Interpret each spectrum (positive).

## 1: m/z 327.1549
strong (>30%): 140.0708 [C7H10NO2+] 168.0655 [C8H10NO3+] 327.1577 [C15H23N2O6+ (precursor)]
medium (5-30%): 86.0970 [C5H12N+] 112.0758 [C6H10NO+] 162.0548 [C9H8NO2+] 281.1282 281.1544 295.1081 299.1037
Annotation: Ion C15H23N2O6+, likely [M+H]+ of C15H22N2O6; structure open. Class: Carboxylic acids and derivatives. RT 2.8 min.

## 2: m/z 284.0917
strong (>30%): 111.0442 [C6H7O2+] 139.0390 [C7H7O3+] 172.0757 [C11H10NO+] 182.0963 [C13H12N+] 210.0910 [C14H12NO+ loss of C2H2O3] 238.0862 [C15H12NO2+ loss of CH2O2] 266.0804
medium (5-30%): 130.0652 [C9H8N+] 144.0444 [C9H6NO+] 200.0707 [C12H10NO2+ loss of C4H4O2]
Annotation: Ion C16H14NO4+, likely [M+H]+ of C16H13NO4; structure open. Class: Indoles and derivatives. RT 3.2 min.

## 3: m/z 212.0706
strong (>30%): 156.0807 [C11H10N+ loss of C2O2] 184.0757 [C12H10NO+ loss of CO]
medium (5-30%): 129.0699 [C10H9+ loss of C3HNO2] 212.0705 [C13H10NO2+ (precursor)]
weak (<5%): 128.0619 155.0730
Annotation: Level 4: C13H10NO2+. RT 3.2 min.

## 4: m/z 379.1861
strong (>30%): 120.0810 [C8H10N+]
medium (5-30%): 72.0814 [C4H10N+] 115.0396 [C5H7O3+] 186.1121 [C9H16NO3+] 216.1022 [C13H14NO2+] 234.1106
weak (<5%): 118.0862 [C5H12NO2+] 166.0859 [C9H12NO2+] 265.1512 317.1479
Annotation: Ion C19H27N2O6+, likely [M+H]+ of C19H26N2O6; structure open. RT 3.0 min.
Structure candidates for C19H26N2O6 [M+H]+, most likely first: CC(C)C(NC(=O)C(Cc1ccccc1)NC(=O)CCCC(=O)O)C(=O)O (in silico) 0.12; none of these 0.88

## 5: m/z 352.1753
strong (>30%): 136.0757 [C8H10NO+]
medium (5-30%): 97.1014 [C7H13+] 119.0493 [C8H7O+] 125.0961 [C8H13O+] 165.0546 [C9H9O3+] 180.1019 [C10H14NO2+] 182.0810 [C9H12NO3+] 226.1061 288.1591 306.1700 [C17H24NO4+ loss of CH2O2]
Annotation: Ion C18H26NO6+, likely [M+H]+ of C18H25NO6; structure open. RT 3.0 min.
Structure candidates for C18H25NO6 [M+H]+, most likely first: O=C(O)CCCCCCCC(=O)NC(Cc1ccc(O)cc1)C(=O)O (in silico) 0.22; none of these 0.78

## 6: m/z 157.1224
strong (>30%): 55.0549 [C4H7+] 69.0705 [C5H9+ loss of C4H8O2] 81.0704 [C6H9+ loss of C3H8O2] 93.0703 [C7H9+ loss of C2H8O2] 97.1016 [C7H13+ loss of C2H4O2] 121.1013 [C9H13+ loss of 2 H2O] 139.1117 [C9H15O+ loss of H2O]
medium (5-30%): 79.0548 [C6H7+ loss of C3H10O2] 95.0860 [C7H11+ loss of C2H6O2] 97.0652 [C6H9O+ loss of C3H8O]
Annotation: Ion C9H17O2+, likely [M+H]+ of C9H16O2; structure open. Class: Lactones. RT 2.8 min.
Structure candidates for C9H16O2 [M+H]+, most likely first: Hept-trans-2-en-1-yl acetate, CCCCC=CCOC(C)=O 0.03; hex-2-en-1-yl propanoate, CCCC=CCOC(=O)CC 0.03; Delta-nonalactone, CCCCC1CCCC(=O)O1 0.03; Allyl hexanoate, C=CCOC(=O)CCCCC 0.03; none of these 0.88

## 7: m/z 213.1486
strong (>30%): 55.0548 [C4H7+] 71.0498 [C4H7O+] 83.0860 [C6H11+] 97.0651 [C6H9O+] 97.1016 [C7H13+] 125.0962 [C8H13O+ loss of C4H8O2] 195.1378 [C12H19O2+ loss of H2O] 213.1479 [C12H21O3+ (precursor)]
medium (5-30%): 81.0703 [C6H9+] 107.0858 [C8H11+]
Annotation: The ion is C12H21O3+. RT 2.9 min.

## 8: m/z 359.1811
strong (>30%): 72.0814 [C4H10N+] 86.0969 [C5H12N+] 118.0862 [C5H12NO2+] 132.1023 [C6H14NO2+]
medium (5-30%): 101.0234 [C4H5O3+] 154.0859 [C8H12NO2+] 182.0811 [C9H12NO3+] 196.0964 [C10H14NO3+] 214.1068 327.0977
Annotation: Ion C16H27N2O7+, likely [M+H]+ of C16H26N2O7; structure open. RT 2.9 min.

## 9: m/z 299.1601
strong (>30%): 114.0552 [C5H8NO2+] 182.1175 [C10H16NO2+]
medium (5-30%): 69.0705 [C5H9+] 210.1126 [C11H16NO3+ loss of C3H7NO2]
weak (<5%): 86.0604 117.0699 126.0552 140.0707 213.0668 283.0296
Annotation: Tentative composition C14H23N2O5+. Class: Carboxylic acids and derivatives. RT 3.0 min.

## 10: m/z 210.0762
strong (>30%): 210.0759 [C10H12NO4+ (precursor)]
medium (5-30%): 146.0600 [C9H8NO+ loss of CH2O2 + H2O] 168.0656 [C8H10NO3+ loss of C2H2O] 192.0656 [C10H10NO3+ loss of H2O]
weak (<5%): 147.0679 [C9H9NO+•] 150.0550 [C8H8NO2+ loss of C2H4O2] 164.0698 182.0813 [C9H12NO3+ loss of CO] 182.1175 192.1017
Annotation: Ion C10H12NO4+, likely [M+H]+ of C10H11NO4; structure open. RT 2.8 min.

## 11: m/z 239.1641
strong (>30%): 97.0651 [C6H9O+] 113.0597 [C6H9O2+] 193.1586 [C13H21O+ loss of CH2O2] 221.1534 [C14H21O2+ loss of H2O] 239.1647 [C14H23O3+ (precursor)]
medium (5-30%): 67.0549 [C5H7+] 69.0705 [C5H9+] 95.0858 [C7H11+] 119.0859 [C9H11+] 125.0599 [C7H9O2+]
Annotation: The ion is C14H23O3+. RT 3.3 min.

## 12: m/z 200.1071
strong (>30%): 121.0650 [C8H9O+ loss of C5H5N] 200.1070 [C13H14NO+ (precursor)]
medium (5-30%): 74.0969 80.0500 [C5H6N+] 86.0969 94.0656 [C6H8N+] 107.0495 [C7H7O+ loss of C6H7N] 133.0649 [C9H9O+ loss of C4H5N] 194.9435 198.0916
Annotation: The ion is C13H14NO+. RT 2.9 min.

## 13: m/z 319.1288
strong (>30%): 130.0651 [C9H8N+] 146.0601 [C9H8NO+] 159.0916 [C10H11N2+] 188.0707 [C11H10NO2+]
medium (5-30%): 87.0445 115.0390 [C5H7O3+] 132.0813 [C9H10N+] 229.1057 255.1139 [C15H15N2O2+ loss of CH2O2 + H2O] 273.1242 [C15H17N2O3+ loss of CH2O2]
Annotation: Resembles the [M+H]+ spectrum of a known compound (CCC(=O)NC(Cc1c[nH]c2ccccc12)C(=O)O, m/z 261.1234); the precursor differs by +C2H2O2. So [M+H]+ of C16H18N2O5. The formula is firmer than the structure. RT 2.9 min.

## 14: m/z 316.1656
strong (>30%): 86.0970 [C5H12N+] 130.0649 [C9H8N+] 157.0757 [C10H9N2+] 158.0601 [C10H8NO+] 171.1127 [C8H15N2O2+] 175.0867 [C10H11N2O+] 243.1491 [C15H19N2O+ loss of C2H3NO2] 270.1606 [C16H20N3O+ loss of CH2O2] 298.1546
medium (5-30%): 316.1633 [C17H22N3O3+ (precursor)]
Annotation: C17H21N3O3, [M+H]+, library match (level 2). SMILES CC(C)CC1NC(=O)C2CC3(O)c4ccccc4NC3N2C1=O Isomers are not excluded. RT 2.9 min.

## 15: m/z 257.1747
strong (>30%): 67.0548 [C5H7+] 79.0548 [C6H7+] 81.0704 [C6H9+] 95.0859 [C7H11+] 97.0652 [C6H9O+] 113.0600 [C6H9O2+] 183.0995 193.1588 [C13H21O+ loss of CH2O2 + H2O] 221.1536 [C14H21O2+ loss of 2 H2O] 229.1053
Annotation: Ion C14H25O4+, likely [M+H]+ of C14H24O4; structure open. RT 3.3 min.

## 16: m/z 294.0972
strong (>30%): 120.0810 [C8H10N+] 202.0862 [C12H12NO2+ loss of C2H4O4] 230.0807 [C13H12NO3+ loss of CH2O2 + H2O]
medium (5-30%): 101.0239 [C4H5O3+] 131.0492 [C9H7O+] 146.0595 [C9H8NO+] 174.0912 [C11H12NO+] 184.0760 [C12H10NO+] 248.0920 [C13H14NO4+ loss of CH2O2] 248.1287
Annotation: Ion C14H16NO6+, likely [M+H]+ of C14H15NO6; structure open. Class: Carboxylic acids and derivatives. RT 2.8 min.
Structure candidates for C14H15NO6 [M+H]+, most likely first: O=C(O)CCC(=O)C(=O)NC(Cc1ccccc1)C(=O)O (in silico) 0.19; O=C(CCC(=O)C(=O)O)NC(Cc1ccccc1)C(=O)O (in silico) 0.03; none of these 0.78

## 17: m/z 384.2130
strong (>30%): 72.0813 [C4H10N+] 86.0969 [C5H12N+] 118.0863 [C5H12NO2+] 126.0550 [C6H8NO2+] 154.0497 [C7H8NO3+] 239.1386 [C12H19N2O3+]
medium (5-30%): 132.1019 [C6H14NO2+] 144.0654 [C6H10NO3+] 225.1228 228.1017
Annotation: The ion is C18H30N3O6+. RT 2.9 min.

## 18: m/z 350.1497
strong (>30%): 120.0809 [C8H10N+] 130.0649 [C9H8N+] 146.0600 [C9H8NO+] 157.0758 [C10H9N2+] 158.0596 [C10H8NO+] 175.0867 [C10H11N2O+] 189.1016 205.0975 [C11H13N2O2+] 304.1447 [C19H18N3O+ loss of CH2O2] 332.1395 [C20H18N3O2+ loss of H2O]
Annotation: Ion C20H20N3O3+, likely [M+H]+ of C20H19N3O3; structure open. RT 3.3 min.
Structure candidates for C20H19N3O3 [M+H]+, most likely first: O=C1NC(Cc2ccccc2)C(=O)N2C1CC1(O)c3ccccc3NC21 0.50; O=C1NC(Cc2cn(O)c3ccccc23)C(=O)NC1Cc1ccccc1 0.06; none of these 0.44

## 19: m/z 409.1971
strong (>30%): 86.0970 [C5H12N+] 136.0757 [C8H10NO+]
medium (5-30%): 115.0393 [C5H7O3+] 132.1021 [C6H14NO2+] 200.1279 [C10H18NO3+] 223.8313 232.0965 [C13H14NO3+] 250.1081 [C13H16NO4+] 264.1242 [C14H18NO4+]
weak (<5%): 87.0445 [C4H7O2+]
Annotation: Ion C20H29N2O7+, likely [M+H]+ of C20H28N2O7; structure open. RT 2.8 min.

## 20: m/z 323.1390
strong (>30%): 132.0809 [C9H10N+] 220.1122 [C16H14N+]
medium (5-30%): 91.0543 [C7H7+] 130.0651 [C9H8N+] 178.0862 [C10H12NO2+] 259.1212 277.1339 [C18H17N2O+ loss of CH2O2] 300.0609 305.1276 323.1437
Annotation: Ion C19H19N2O3+, likely [M+H]+ of C19H18N2O3; structure open. RT 2.9 min.
Structure candidates for C19H18N2O3 [M+H]+, most likely first: O=C(CNC(Cc1ccccc1)C(=O)O)c1c[nH]c2ccccc12 (in silico) 0.19; none of these 0.81

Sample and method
Organisms in the study include: Botrytis cinerea, Bacillus subtilis
Mass spectrometer: Q Exactive HF
Method: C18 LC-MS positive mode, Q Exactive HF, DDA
Study: Botrytis-Bacillus - Interaction
Keywords: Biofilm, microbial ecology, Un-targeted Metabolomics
